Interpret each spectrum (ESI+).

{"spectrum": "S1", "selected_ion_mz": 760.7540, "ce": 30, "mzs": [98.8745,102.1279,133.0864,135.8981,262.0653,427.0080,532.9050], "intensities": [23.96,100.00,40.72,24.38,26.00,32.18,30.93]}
No confident match or formula. It comes off at 1184 s.

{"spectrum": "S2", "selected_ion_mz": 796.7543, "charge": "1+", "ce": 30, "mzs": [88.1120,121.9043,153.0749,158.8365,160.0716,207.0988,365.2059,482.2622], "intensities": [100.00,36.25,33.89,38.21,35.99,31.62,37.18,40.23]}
Not annotated. It comes off at 1180 s.

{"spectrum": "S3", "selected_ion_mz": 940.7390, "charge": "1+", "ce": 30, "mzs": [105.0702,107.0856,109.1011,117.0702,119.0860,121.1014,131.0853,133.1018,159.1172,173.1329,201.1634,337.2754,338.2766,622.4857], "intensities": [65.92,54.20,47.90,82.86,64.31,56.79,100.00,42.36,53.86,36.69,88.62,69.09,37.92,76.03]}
The ion is C61H98NO6+. Likely class: Glycerolipids. (p = 1.00). It comes off at 1182 s.
Assigned peaks: 105.0702: C8H9+; 107.0856: C8H11+; 109.1011: C8H13+; 117.0702: C9H9+; 119.0860: C9H11+; 121.1014: C9H13+; 131.0853: C10H11+; 133.1018: C10H13+; 159.1172: C12H15+; 173.1329: C13H17+; 201.1634: C15H21+; 337.2754: C24H35N+•

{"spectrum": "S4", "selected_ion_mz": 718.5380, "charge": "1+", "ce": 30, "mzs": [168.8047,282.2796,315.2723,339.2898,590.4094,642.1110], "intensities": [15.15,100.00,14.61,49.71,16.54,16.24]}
The ion is C39H77NO8P+. Likely class: Glycerophospholipids. (p = 0.92). It comes off at 1180 s.
Assigned peaks: 282.2796: C18H36NO+; 339.2898: C21H39O3+

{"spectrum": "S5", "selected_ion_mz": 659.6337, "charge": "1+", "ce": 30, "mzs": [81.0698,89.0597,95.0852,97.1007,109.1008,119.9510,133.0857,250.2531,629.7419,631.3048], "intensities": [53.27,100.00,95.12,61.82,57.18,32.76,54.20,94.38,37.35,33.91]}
The ion is C44H83O3+. Another ion of the same compound would help confirm this. (p = 0.97). It comes off at 1184 s.
Assigned peaks: 81.0698: C6H9+; 95.0852: C7H11+; 97.1007: C7H13+; 109.1008: C8H13+

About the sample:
Sample origin: Caenorhabditis elegans
MS platform: Thermo Orbitrap ID-X Tribrid
Study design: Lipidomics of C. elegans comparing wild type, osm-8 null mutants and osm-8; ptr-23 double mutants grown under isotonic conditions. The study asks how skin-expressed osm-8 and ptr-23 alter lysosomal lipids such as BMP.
Method: positive mode lipidomics, C18
Material: whole worms (day 1 adults)
Genotype: osm-8(dr170) mutant
Time: day 1 adult
Medium: NGM plates with OP50, 51 mM NaCl
Title: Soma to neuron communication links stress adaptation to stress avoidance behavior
